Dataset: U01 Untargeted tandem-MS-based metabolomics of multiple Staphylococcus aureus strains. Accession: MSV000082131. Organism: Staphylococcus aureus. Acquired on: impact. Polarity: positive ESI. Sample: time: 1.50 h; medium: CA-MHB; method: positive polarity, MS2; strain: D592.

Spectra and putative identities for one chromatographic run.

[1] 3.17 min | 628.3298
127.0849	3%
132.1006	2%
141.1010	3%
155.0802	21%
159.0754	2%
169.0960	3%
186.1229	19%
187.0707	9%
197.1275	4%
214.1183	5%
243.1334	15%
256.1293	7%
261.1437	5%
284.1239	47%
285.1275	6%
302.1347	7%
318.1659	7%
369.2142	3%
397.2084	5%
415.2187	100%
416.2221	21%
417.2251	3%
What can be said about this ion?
C27H46N7O10+; most likely C27H45N7O10 as [M+H]+. No structure assigned. Confidence 0.99.
Candidates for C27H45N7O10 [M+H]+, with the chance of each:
CCC(C)C(NC(=O)C(CCC(=O)O)NC(=O)CNC(=O)C1CCCN1C(=O)C(NC(=O)C(N)CC(N)=O)C(C)C)C(=O)O (in silico) (0.08)
CC(C)CC(NC(=O)C(CCC(=O)O)NC(=O)CNC(=O)C1CCCN1C(=O)C(NC(=O)C(N)CC(N)=O)C(C)C)C(=O)O (in silico) (0.03)
not listed (0.89)
Annotated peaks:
155.0802: C7H11N2O2+
186.1229: C8H16N3O2+
197.1275: C10H17N2O2+
214.1183: C9H16N3O3+
397.2084: C18H29N4O6+

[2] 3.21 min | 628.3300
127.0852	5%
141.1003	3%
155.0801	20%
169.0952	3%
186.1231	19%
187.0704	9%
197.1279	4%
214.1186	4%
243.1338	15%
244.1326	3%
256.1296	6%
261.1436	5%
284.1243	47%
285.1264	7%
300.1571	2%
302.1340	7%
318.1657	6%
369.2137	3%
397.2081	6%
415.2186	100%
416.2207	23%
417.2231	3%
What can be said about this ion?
C27H46N7O10+; most likely C27H45N7O10 as [M+H]+. No structure assigned. Confidence 0.99.
Candidates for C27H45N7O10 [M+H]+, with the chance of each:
CCC(C)C(NC(=O)C(CCC(=O)O)NC(=O)CNC(=O)C1CCCN1C(=O)C(NC(=O)C(N)CC(N)=O)C(C)C)C(=O)O (in silico) (0.08)
CC(C)CC(NC(=O)C(CCC(=O)O)NC(=O)CNC(=O)C1CCCN1C(=O)C(NC(=O)C(N)CC(N)=O)C(C)C)C(=O)O (in silico) (0.03)
not listed (0.89)
Annotated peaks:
127.0852: C6H11N2O+
155.0801: C7H11N2O2+
186.1231: C8H16N3O2+
197.1279: C10H17N2O2+
214.1186: C9H16N3O3+

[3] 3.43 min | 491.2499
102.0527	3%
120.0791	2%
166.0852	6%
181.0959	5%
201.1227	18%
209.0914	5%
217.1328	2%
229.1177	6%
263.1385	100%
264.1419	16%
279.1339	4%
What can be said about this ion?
C24H35N4O7+; most likely C24H34N4O7 as [M+H]+. No structure assigned. Class: Carboxylic acids and derivatives. Confidence 1.00.
Candidates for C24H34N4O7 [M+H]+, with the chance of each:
CCC(C)C(NC(=O)C(N)CC(=O)O)C(=O)N1CCCC1C(=O)NC(Cc1ccccc1)C(=O)O (0.14)
CC(C)C(NC(=O)C(N)CCC(=O)O)C(=O)N1CCCC1C(=O)NC(Cc1ccccc1)C(=O)O (in silico) (0.12)
not listed (0.74)
Annotated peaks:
166.0852: C9H12NO2+
181.0959: C9H13N2O2+
201.1227: C9H17N2O3+
209.0914: C10H13N2O3+
229.1177: C10H17N2O4+
263.1385: C14H19N2O3+
279.1339: C14H19N2O4+

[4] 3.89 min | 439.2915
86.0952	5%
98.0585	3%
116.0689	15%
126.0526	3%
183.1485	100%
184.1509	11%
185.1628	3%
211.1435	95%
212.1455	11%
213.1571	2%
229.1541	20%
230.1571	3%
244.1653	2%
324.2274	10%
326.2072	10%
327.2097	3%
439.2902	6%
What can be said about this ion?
C22H39N4O5+; most likely C22H38N4O5 as [M+H]+. No structure assigned. Class: Polypeptides. Confidence 0.98.
Candidates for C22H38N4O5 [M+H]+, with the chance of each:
CC(C)CC(N)C(=O)N1CCCC1C(=O)NC(CC(C)C)C(=O)N1CCCC1C(=O)O (in silico) (0.07)
CCC(C)C(N)C(=O)N1CCCC1C(=O)NC(CC(C)C)C(=O)N1CCCC1C(=O)O (in silico) (0.04)
CCC(C)C(NC(=O)C1CCCN1C(=O)C(N)CC(C)C)C(=O)N1CCCC1C(=O)O (in silico) (0.03)
not listed (0.86)
Annotated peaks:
86.0952: C5H12N+
183.1485: C10H19N2O+
211.1435: C11H19N2O2+
229.1541: C11H21N2O3+
324.2274: C17H30N3O3+
439.2902: C22H39N4O5+ (precursor)

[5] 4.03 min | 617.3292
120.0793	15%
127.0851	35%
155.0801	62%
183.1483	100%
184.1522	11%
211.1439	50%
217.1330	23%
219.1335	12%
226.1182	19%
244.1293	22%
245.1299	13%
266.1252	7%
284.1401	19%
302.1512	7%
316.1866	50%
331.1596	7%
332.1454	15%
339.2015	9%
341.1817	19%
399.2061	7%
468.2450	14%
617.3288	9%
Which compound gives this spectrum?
C30H45N6O8+; most likely C30H44N6O8 as [M+H]+. No structure assigned. Class: Polypeptides. Confidence 0.93.
Annotated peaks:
120.0793: C8H10N+
127.0851: C6H11N2O+
155.0801: C7H11N2O2+
183.1483: C10H19N2O+
211.1439: C11H19N2O2+
217.1330: C13H17N2O+
226.1182: C10H16N3O3+
245.1299: C19H17+
302.1512: C21H20NO+
331.1596: C13H23N4O6+
617.3288: C30H45N6O8+ (precursor)

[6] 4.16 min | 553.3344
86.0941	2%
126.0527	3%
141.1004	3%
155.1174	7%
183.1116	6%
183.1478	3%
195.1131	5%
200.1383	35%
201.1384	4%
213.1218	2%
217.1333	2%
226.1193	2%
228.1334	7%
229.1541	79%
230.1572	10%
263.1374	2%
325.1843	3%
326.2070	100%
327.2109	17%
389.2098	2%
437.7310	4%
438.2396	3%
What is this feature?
C26H45N6O7+; most likely C26H44N6O7 as [M+H]+. No structure assigned. Class: Polypeptides. Confidence 0.99.
Candidates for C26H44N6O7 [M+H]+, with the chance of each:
CCC(C)C(NC(=O)C(N)CC(N)=O)C(=O)N1CCCC1C(=O)N1CCCC1C(=O)NC(CC(C)C)C(=O)O (0.30)
CCC(C)C(NC(=O)C1CCCN1C(=O)C1CCCN1C(=O)C(NC(=O)C(N)CC(N)=O)C(C)CC)C(=O)O (in silico) (0.08)
not listed (0.62)
Annotated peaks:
155.1174: C8H15N2O+
183.1116: C9H15N2O2+
195.1131: C10H15N2O2+
200.1383: C9H18N3O2+
201.1384: C13H17N2+
228.1334: C10H18N3O3+
229.1541: C11H21N2O3+

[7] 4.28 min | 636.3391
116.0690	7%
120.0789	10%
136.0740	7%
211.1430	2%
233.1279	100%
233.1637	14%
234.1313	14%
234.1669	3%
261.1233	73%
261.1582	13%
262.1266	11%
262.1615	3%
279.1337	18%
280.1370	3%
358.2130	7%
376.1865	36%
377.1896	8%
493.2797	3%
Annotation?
C34H46N5O7+; most likely C34H45N5O7 as [M+H]+. No structure assigned. Confidence 1.00.
Candidates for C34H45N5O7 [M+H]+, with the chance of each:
CCC(C)C(NC(=O)C(N)Cc1ccccc1)C(=O)N1CCCC1C(=O)NC(Cc1ccc(O)cc1)C(=O)N1CCCC1C(=O)O (in silico) (0.07)
CC(C)CC(NC(=O)C(N)Cc1ccccc1)C(=O)N1CCCC1C(=O)NC(Cc1ccc(O)cc1)C(=O)N1CCCC1C(=O)O (in silico) (0.05)
not listed (0.88)
Annotated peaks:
116.0690: C5H10NO2+
120.0789: C8H10N+
233.1279: C13H17N2O2+
233.1637: C14H21N2O+
261.1233: C14H17N2O3+
261.1582: C15H21N2O2+
279.1337: C14H19N2O4+

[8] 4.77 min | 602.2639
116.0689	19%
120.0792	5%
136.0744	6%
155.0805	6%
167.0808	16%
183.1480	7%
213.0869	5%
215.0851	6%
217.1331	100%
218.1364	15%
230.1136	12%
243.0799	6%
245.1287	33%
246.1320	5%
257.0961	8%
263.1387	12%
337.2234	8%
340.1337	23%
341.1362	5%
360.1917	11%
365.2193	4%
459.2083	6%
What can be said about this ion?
C29H40N5O7S+; most likely C29H39N5O7S as [M+H]+. No structure assigned. Confidence 0.96.
Candidates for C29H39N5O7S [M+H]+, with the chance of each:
CSCCC(NC(=O)C1CCC(=O)N1)C(=O)N1CCCC1C(=O)NC(Cc1ccccc1)C(=O)N1CCCC1C(=O)O (in silico) (0.22)
not listed (0.78)
Annotated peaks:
120.0792: C8H10N+
136.0744: C8H10NO+
155.0805: C7H11N2O2+
167.0808: C8H11N2O2+
183.1480: C10H19N2O+
213.0869: C9H13N2O4+
217.1331: C13H17N2O+
263.1387: C14H19N2O3+

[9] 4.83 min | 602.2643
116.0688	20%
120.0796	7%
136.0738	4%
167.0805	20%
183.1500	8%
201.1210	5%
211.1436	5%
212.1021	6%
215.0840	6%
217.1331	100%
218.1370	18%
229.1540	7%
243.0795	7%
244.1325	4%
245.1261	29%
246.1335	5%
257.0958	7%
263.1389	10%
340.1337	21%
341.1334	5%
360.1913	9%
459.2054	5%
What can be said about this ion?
C29H40N5O7S+; most likely C29H39N5O7S as [M+H]+. No structure assigned. Confidence 0.95.
Candidates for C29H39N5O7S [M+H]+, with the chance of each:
CSCCC(NC(=O)C1CCC(=O)N1)C(=O)N1CCCC1C(=O)NC(Cc1ccccc1)C(=O)N1CCCC1C(=O)O (in silico) (0.22)
not listed (0.78)
Annotated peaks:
120.0796: C8H10N+
167.0805: C8H11N2O2+
211.1436: C11H19N2O2+
212.1021: C9H14N3O3+
217.1331: C13H17N2O+
229.1540: C11H21N2O3+
244.1325: C15H18NO2+
245.1261: C14H17N2O2+

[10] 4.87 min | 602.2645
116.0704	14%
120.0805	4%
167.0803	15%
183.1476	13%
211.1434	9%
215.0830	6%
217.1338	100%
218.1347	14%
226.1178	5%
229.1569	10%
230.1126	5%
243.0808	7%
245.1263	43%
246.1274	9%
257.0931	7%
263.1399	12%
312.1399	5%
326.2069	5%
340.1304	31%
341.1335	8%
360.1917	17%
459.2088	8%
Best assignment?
C29H40N5O7S+; most likely C29H39N5O7S as [M+H]+. No structure assigned. Confidence 0.95.
Candidates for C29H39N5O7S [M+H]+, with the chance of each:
CSCCC(NC(=O)C1CCC(=O)N1)C(=O)N1CCCC1C(=O)NC(Cc1ccccc1)C(=O)N1CCCC1C(=O)O (in silico) (0.22)
not listed (0.78)
Annotated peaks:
116.0704: C5H10NO2+
120.0805: C8H10N+
167.0803: C8H11N2O2+
183.1476: C10H19N2O+
211.1434: C11H19N2O2+
217.1338: C13H17N2O+
226.1178: C10H16N3O3+
229.1569: C16H21O+
230.1126: C9H16N3O4+
245.1263: C14H17N2O2+

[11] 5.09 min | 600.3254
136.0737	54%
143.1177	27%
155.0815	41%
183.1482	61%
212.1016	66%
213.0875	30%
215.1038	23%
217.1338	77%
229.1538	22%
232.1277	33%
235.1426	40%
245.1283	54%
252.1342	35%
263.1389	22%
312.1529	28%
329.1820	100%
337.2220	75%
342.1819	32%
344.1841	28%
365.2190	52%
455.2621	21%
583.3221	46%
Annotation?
No annotation.

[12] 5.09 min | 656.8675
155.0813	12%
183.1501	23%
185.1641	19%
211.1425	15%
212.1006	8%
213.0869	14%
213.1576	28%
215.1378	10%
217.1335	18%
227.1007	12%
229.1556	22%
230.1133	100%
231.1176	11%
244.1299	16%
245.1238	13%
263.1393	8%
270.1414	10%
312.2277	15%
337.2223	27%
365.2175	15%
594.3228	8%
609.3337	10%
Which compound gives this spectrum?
No confident match or formula.

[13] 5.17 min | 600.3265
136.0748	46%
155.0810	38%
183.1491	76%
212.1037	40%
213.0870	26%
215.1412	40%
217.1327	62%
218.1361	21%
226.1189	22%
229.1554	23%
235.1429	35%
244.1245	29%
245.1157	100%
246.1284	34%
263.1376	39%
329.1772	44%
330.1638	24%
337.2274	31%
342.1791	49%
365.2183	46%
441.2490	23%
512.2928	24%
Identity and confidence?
Unassigned.

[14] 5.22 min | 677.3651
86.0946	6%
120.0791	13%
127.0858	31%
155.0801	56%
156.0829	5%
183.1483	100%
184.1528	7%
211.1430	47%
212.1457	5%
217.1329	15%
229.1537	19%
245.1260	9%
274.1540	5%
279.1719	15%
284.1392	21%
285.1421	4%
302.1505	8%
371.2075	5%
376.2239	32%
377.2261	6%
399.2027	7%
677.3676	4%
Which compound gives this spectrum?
C36H49N6O7+; most likely C36H48N6O7 as [M+H]+. No structure assigned. Class: Polypeptides. Confidence 0.97.
Annotated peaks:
86.0946: C5H12N+
120.0791: C8H10N+
127.0858: C6H11N2O+
155.0801: C7H11N2O2+
183.1483: C10H19N2O+
211.1430: C11H19N2O2+
217.1329: C13H17N2O+
229.1537: C11H21N2O3+
274.1540: C15H20N3O2+
279.1719: C20H23O+
284.1392: C16H18N3O2+
677.3676: C36H49N6O7+ (precursor)

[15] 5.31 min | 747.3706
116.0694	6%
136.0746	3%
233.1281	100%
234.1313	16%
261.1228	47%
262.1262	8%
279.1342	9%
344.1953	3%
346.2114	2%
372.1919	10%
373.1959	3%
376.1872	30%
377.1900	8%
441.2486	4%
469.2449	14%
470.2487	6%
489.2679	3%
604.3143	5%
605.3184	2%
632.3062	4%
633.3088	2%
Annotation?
C39H51N6O9+; most likely C39H50N6O9 as [M+H]+. No structure assigned. Class: Polypeptides. Confidence 0.96.
Annotated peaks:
116.0694: C5H10NO2+
233.1281: C13H17N2O2+
261.1228: C14H17N2O3+
632.3062: C34H42N5O7+

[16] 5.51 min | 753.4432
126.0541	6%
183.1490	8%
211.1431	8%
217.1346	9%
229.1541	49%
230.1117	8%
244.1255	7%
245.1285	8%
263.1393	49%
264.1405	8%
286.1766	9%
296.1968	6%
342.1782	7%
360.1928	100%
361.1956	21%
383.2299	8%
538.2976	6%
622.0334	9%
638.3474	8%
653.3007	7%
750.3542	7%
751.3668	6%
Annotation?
Unknown.

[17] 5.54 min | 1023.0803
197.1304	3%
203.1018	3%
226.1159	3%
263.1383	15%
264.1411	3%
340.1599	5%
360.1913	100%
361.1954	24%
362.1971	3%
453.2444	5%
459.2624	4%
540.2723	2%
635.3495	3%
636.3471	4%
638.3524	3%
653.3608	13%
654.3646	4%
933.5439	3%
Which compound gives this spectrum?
No annotation.

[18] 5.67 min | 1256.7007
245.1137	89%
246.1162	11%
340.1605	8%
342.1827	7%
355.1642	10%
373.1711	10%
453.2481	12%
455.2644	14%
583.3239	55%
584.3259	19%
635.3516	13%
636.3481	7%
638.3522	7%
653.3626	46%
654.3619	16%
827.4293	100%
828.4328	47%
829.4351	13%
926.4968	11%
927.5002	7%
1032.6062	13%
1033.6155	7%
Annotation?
Unassigned.

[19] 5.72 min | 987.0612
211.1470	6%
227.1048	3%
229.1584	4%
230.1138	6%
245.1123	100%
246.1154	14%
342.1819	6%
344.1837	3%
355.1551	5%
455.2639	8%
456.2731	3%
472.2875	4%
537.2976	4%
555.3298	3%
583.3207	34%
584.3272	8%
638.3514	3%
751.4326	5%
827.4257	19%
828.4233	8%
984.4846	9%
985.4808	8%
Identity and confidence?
Not annotated.

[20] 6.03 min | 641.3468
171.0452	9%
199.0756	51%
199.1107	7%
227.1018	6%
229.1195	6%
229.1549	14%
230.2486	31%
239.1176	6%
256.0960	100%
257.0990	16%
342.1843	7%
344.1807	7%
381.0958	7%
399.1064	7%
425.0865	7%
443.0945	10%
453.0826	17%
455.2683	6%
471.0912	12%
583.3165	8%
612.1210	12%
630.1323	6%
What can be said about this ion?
Unassigned.

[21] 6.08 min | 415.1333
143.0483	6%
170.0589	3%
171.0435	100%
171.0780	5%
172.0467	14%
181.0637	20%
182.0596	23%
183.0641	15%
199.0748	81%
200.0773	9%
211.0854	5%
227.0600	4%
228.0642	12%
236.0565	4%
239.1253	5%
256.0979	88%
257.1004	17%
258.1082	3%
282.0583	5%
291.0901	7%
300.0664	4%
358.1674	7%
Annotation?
Level 3: C21H22N2O5S | [M+H]+ | nafcillin or isomer | CCOc1ccc2ccccc2c1C(=O)NC1C(=O)N2C1SC(C)(C)C2C(=O)O. Compound class: Organic acids and derivatives / Carboxylic acids and derivatives.
Annotated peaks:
143.0483: C10H7O+
182.0596: C12H8NO+
183.0641: C9H11O4+
211.0854: C13H11N2O+
228.0642: C13H10NO3+
256.0979: C12H18NO3S+
